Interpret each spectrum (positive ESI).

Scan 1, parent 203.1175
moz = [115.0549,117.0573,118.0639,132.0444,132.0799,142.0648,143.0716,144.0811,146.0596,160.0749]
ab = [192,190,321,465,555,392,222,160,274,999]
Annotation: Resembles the [M+H]+ spectrum of N-Acetylserotonin (CC(=O)NCCc1c[nH]c2ccc(O)cc12, m/z 219.1128); the precursor differs by -O. Ion C12H15N2O+, neutral C12H14N2O. The formula is firmer than the structure. It comes off at 61 s.
Peak assignments: 160.0749 C10H10NO+ | 146.0596 C9H8NO+ | 144.0811 C10H10N+ | 142.0648 C10H8N+ | 132.0799 C9H10N+ | 132.0444 C8H6NO+ | 118.0639 C8H8N+ | 117.0573 C8H7N+• | 115.0549 C9H7+

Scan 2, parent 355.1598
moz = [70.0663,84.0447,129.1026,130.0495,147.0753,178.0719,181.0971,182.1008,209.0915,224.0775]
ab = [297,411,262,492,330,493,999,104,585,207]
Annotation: Likely formula C15H22N4O6 ([M+H]+, ion C15H23N4O6+). Confidence 0.91. It comes off at 27 s.
Peak assignments: 224.0775 C10H12N2O4+• | 209.0915 C10H13N2O3+ | 181.0971 C9H13N2O2+ | 147.0753 C5H11N2O3+ | 130.0495 C5H8NO3+ | 129.1026 C6H13N2O+ | 84.0447 C4H6NO+
Structure candidates, most likely first: NC(=O)CCC(NC(=O)C1CCCN1C(=O)C1CCC(=O)N1)C(=O)O as [M+H]+ (in silico) (19%) | Glu-Pro-Gln, NC(=O)CCC(NC(=O)C1CCCN1C(=O)C(N)CCC(=O)O)C(=O)O as [M+H-H2O]+ (9%) | something else (72%)

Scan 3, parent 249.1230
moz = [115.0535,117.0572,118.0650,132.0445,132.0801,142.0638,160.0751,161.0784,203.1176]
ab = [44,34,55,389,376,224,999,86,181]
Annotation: Likely formula C13H16N2O3 ([M+H]+, ion C13H17N2O3+). Class: Indoles and derivatives. Confidence 0.88. It comes off at 54 s.
Peak assignments: 203.1176 C12H15N2O+ | 160.0751 C10H10NO+ | 132.0801 C9H10N+ | 132.0445 C8H6NO+ | 118.0650 C8H8N+ | 115.0535 C9H7+
Structure candidates for C13H16N2O3 [M+H]+, most likely first: CC(NCCc1c[nH]c2ccc(O)cc12)C(=O)O (13%) | CC(O)C(=O)NCCc1c[nH]c2ccc(O)cc12 (in silico) (7%) | something else (80%)

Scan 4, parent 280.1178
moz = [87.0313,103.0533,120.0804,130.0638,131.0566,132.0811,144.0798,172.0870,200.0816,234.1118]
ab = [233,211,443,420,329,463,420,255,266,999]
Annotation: Composition C14H18NO5+; not identified further. Confidence 1.00. It comes off at 36 s.
Peak assignments: 234.1118 C13H16NO3+ | 200.0816 C13H12O2+• | 172.0870 C12H12O+• | 144.0798 C10H10N+ | 132.0811 C9H10N+ | 120.0804 C8H10N+ | 103.0533 C8H7+

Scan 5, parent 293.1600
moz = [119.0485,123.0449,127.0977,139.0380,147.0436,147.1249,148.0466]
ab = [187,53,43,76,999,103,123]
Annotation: Likely formula C14H20N4O3 ([M+H]+, ion C14H21N4O3+). Confidence 0.94. It comes off at 51 s.
Peak assignments: 147.0436 C9H7O2+ | 139.0380 C7H7O3+ | 127.0977 C5H11N4+ | 123.0449 C7H7O2+ | 119.0485 C8H7O+
Structure candidates for C14H20N4O3 [M+H]+, most likely first: N=C(N)NCC(O)CCNC(=O)C=Cc1ccc(O)cc1 (27%) | NC(N)=NCCC(O)CNC(=O)C=Cc1ccc(O)cc1 (4%) | something else (69%)

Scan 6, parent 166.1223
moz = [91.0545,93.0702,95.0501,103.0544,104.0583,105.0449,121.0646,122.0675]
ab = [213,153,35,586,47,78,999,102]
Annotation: Composition C10H16NO+; not identified further. Confidence 1.00. It comes off at 25 s.
Peak assignments: 121.0646 C8H9O+ | 103.0544 C8H7+ | 93.0702 C7H9+ | 91.0545 C7H7+

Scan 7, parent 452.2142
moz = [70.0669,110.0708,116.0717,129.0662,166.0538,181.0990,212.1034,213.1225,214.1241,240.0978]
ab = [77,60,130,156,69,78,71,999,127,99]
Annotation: Composition C20H30N5O7+; not identified further. Confidence 1.00. It comes off at 83 s.
Peak assignments: 240.0978 C10H14N3O4+ | 213.1225 C10H17N2O3+ | 212.1034 C9H14N3O3+ | 129.0662 C5H9N2O2+ | 110.0708 C5H8N3+

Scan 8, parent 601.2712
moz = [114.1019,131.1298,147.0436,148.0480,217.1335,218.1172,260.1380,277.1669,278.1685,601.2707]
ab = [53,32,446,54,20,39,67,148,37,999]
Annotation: Composition C26H41N4O12+; not identified further. Confidence 0.94. It comes off at 78 s.
Peak assignments: 601.2707 C26H41N4O12+ (precursor) | 260.1380 C14H18N3O2+ | 218.1172 C13H16NO2+ | 217.1335 C13H17N2O+ | 147.0436 C9H7O2+ | 114.1019 C5H12N3+

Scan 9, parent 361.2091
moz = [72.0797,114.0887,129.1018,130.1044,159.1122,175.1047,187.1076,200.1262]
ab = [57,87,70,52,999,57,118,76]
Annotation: Likely formula C15H28N4O6 ([M+H]+, ion C15H29N4O6+). Class: Polypeptides. Confidence 0.96. It comes off at 83 s.
Peak assignments: 187.1076 C8H15N2O3+ | 159.1122 C7H15N2O2+ | 129.1018 C6H13N2O+ | 72.0797 C4H10N+
Structure candidates for C15H28N4O6 [M+H]+, most likely first: CC(C)C(NC(=O)CNC(=O)C(NC(=O)C(N)CO)C(C)C)C(=O)O (in silico) (12%) | CC(C)C(NC(=O)C(N)CO)C(=O)NC(C(=O)NCC(=O)O)C(C)C (in silico) (3%) | something else (85%)

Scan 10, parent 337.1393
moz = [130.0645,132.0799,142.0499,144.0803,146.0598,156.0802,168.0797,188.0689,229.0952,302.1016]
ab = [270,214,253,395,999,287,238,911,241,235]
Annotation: Likely formula C16H20N2O6 ([M+H]+, ion C16H21N2O6+). Confidence 0.99. It comes off at 58 s.
Peak assignments: 302.1016 C16H16NO5+ | 229.0952 C13H13N2O2+ | 168.0797 C12H10N+ | 156.0802 C11H10N+ | 146.0598 C9H8NO+ | 144.0803 C10H10N+ | 142.0499 C6H8NO3+ | 132.0799 C9H10N+ | 130.0645 C9H8N+
Structure candidates for C16H20N2O6 [M+H]+, most likely first: NC(Cc1cn(C2OCC(O)C(O)C2O)c2ccccc12)C(=O)O (11%) | NC(Cc1cn(C2OC(CO)C(O)C2O)c2ccccc12)C(=O)O (in silico) (9%) | O=C(O)C1Cc2c([nH]c3ccccc23)C(C(O)C(O)C(O)CO)N1 (8%) | NC(Cc1c(C2OCC(O)C(O)C2O)[nH]c2ccccc12)C(=O)O (7%) | something else (65%)

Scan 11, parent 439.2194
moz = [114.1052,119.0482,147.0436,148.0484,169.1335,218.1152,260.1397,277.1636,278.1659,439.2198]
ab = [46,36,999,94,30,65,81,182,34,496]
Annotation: Likely formula C20H30N4O7 ([M+H]+, ion C20H31N4O7+). Class: Cinnamic acids and derivatives. Confidence 0.96. It comes off at 65 s.
Peak assignments: 439.2198 C20H31N4O7+ (precursor) | 260.1397 C14H18N3O2+ | 147.0436 C9H7O2+
Structure candidates for C20H30N4O7 [M+H]+, most likely first: N=C(NCCCCNC(=O)C=Cc1ccc(O)cc1)NC1OC(CO)C(O)C(O)C1O (in silico) (15%) | something else (85%)

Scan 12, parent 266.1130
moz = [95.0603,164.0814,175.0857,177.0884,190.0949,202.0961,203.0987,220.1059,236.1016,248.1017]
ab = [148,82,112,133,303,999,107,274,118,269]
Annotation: Likely formula C12H15N3O4 ([M+H]+, ion C12H16N3O4+). Confidence 0.86. It comes off at 53 s.
Peak assignments: 248.1017 C12H14N3O3+ | 236.1016 C11H14N3O3+ | 202.0961 C11H12N3O+ | 177.0884 C9H11N3O+• | 175.0857 C10H11N2O+ | 164.0814 C8H10N3O+ | 95.0603 C5H7N2+

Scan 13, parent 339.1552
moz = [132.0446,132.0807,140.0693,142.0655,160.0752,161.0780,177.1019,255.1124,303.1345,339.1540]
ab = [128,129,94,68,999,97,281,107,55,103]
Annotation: Likely formula C16H22N2O6 ([M+H]+, ion C16H23N2O6+). Class: Indoles and derivatives. Confidence 0.94. It comes off at 42 s.
Peak assignments: 339.1540 C16H23N2O6+ (precursor) | 303.1345 C16H19N2O4+ | 255.1124 C15H15N2O2+ | 177.1019 C10H13N2O+ | 160.0752 C10H10NO+ | 142.0655 C10H8N+ | 132.0807 C9H10N+ | 132.0446 C8H6NO+
Structure candidates for C16H22N2O6 [M+H]+, most likely first: Desoxyfructo-serotonin, O=C(CNCCc1c[nH]c2ccc(O)cc12)C(O)C(O)C(O)CO (12%) | O=C(NCCc1c[nH]c2ccc(O)cc12)C(O)CC(O)C(O)CO (in silico) (5%) | Oc1ccc2[nH]cc(CCNCC3(O)OCC(O)C(O)C3O)c2c1 (3%) | something else (80%)

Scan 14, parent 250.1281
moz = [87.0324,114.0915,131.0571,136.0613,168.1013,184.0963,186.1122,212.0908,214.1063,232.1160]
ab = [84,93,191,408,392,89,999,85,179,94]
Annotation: Likely formula C10H19NO6 ([M+H]+, ion C10H20NO6+). Class: Carboxylic acids and derivatives. Confidence 0.96. It comes off at 20 s.
Peak assignments: 214.1063 C10H16NO4+ | 186.1122 C9H16NO3+ | 184.0963 C9H14NO3+ | 168.1013 C9H14NO2+ | 114.0915 C6H12NO+
Structure candidates for C10H19NO6 [M+H]+, most likely first: CC(C)C(NCC(=O)C(O)C(O)CO)C(=O)O (30%) | O=C(O)CCCCNCC1(O)OCC(O)C1O (8%) | something else (62%)

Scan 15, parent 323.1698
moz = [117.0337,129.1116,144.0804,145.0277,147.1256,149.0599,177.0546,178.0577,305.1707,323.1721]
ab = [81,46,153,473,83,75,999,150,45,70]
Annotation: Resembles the [M+H]+ spectrum of Feruloyl agmatine (COc1cc(C=CC(=O)NCCCCN=C(N)N)ccc1O, m/z 307.1765); the precursor differs by +O. Ion C15H23N4O4+, neutral C15H22N4O4. Treat the relationship as a lead only. It comes off at 72 s.
Peak assignments: 323.1721 C15H23N4O4+ (precursor) | 177.0546 C10H9O3+ | 149.0599 C9H9O2+ | 145.0277 C9H5O2+ | 117.0337 C8H5O+

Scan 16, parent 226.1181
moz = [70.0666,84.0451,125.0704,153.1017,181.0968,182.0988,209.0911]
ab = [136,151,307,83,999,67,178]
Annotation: Likely formula C10H15N3O3 ([M+H]+, ion C10H16N3O3+). Class: Carboxylic acids and derivatives. Confidence 0.81. It comes off at 28 s.
Peak assignments: 209.0911 C10H13N2O3+ | 181.0968 C9H13N2O2+ | 153.1017 C8H13N2O+ | 125.0704 C6H9N2O+ | 84.0451 C4H6NO+
Structure candidates, most likely first: NC(=O)CCC1NC(=O)C2CCCN2C1=O as [M+H]+ (in silico) (17%) | NC(=O)C1CCC(=O)N2CCCC2C(=O)N1 as [M+H]+ (6%) | 1,7-diazatricyclo[7.3.0.03,7]dodecane-2,6,8-trione, O=C1C2CCC(=O)N2C(=O)C2CCCN12 as [M+NH4]+ (3%) | something else (74%)

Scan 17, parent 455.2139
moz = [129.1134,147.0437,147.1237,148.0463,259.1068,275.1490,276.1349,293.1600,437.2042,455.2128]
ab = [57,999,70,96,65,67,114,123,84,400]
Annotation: Likely formula C20H30N4O8 ([M+H]+, ion C20H31N4O8+). Confidence 0.94. It comes off at 39 s.
Peak assignments: 455.2128 C20H31N4O8+ (precursor) | 437.2042 C20H29N4O7+ | 293.1600 C14H21N4O3+ | 259.1068 C14H15N2O3+ | 147.1237 C5H15N4O+ | 147.0437 C9H7O2+ | 129.1134 C5H13N4+

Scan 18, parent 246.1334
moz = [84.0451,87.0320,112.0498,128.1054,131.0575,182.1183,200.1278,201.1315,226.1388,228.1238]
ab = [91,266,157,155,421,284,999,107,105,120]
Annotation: Composition C11H20NO5+; not identified further. Class: Carboxylic acids and derivatives. Confidence 0.99. It comes off at 26 s.
Peak assignments: 228.1238 C11H18NO4+ | 200.1278 C10H18NO3+ | 182.1183 C10H16NO2+ | 84.0451 C4H6NO+
Structure candidates for C11H19NO5 [M+H]+, most likely first: CC(C)CC(C(=O)O)N1CC(O)CC1C(=O)O (11%) | something else (89%)

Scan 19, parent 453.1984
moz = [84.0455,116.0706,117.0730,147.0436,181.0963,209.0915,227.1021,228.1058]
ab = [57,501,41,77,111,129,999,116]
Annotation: Composition C20H29N4O8+; not identified further. Confidence 0.93. It comes off at 36 s.
Peak assignments: 227.1021 C10H15N2O4+ | 209.0915 C10H13N2O3+ | 181.0963 C9H13N2O2+ | 147.0436 C9H7O2+ | 116.0706 C5H10NO2+

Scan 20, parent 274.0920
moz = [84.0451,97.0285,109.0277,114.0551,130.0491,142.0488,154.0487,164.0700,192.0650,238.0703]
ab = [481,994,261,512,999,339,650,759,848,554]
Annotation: Likely formula C11H15NO7 ([M+H]+, ion C11H16NO7+). Class: Carboxylic acids and derivatives. Confidence 0.73. It comes off at 20 s.
Peak assignments: 238.0703 C11H12NO5+ | 192.0650 C10H10NO3+ | 164.0700 C9H10NO2+ | 154.0487 C7H8NO3+ | 142.0488 C6H8NO3+ | 130.0491 C5H8NO3+ | 114.0551 C5H8NO2+ | 109.0277 C6H5O2+ | 97.0285 C5H5O2+ | 84.0451 C4H6NO+
Structure candidates for C11H17NO8 [M+H-H2O]+, most likely first: O=C(O)C1CCC(=O)N1CC1(O)OCC(O)C(O)C1O (8%) | N-Fructosyl pyroglutamate, O=C(O)C1CCC(=O)N1CC1(O)OC(CO)C(O)C1O (7%) | something else (85%)

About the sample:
Source given for the study: food metagenome
MS platform: maXis
Study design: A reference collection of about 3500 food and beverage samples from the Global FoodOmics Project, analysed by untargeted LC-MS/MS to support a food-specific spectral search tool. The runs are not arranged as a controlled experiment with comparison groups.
Extract: ethanol
Method: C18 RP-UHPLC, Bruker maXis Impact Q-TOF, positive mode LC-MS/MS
Material: food and beverage
Study: Global Foodomics dataset 3500
Keywords: food
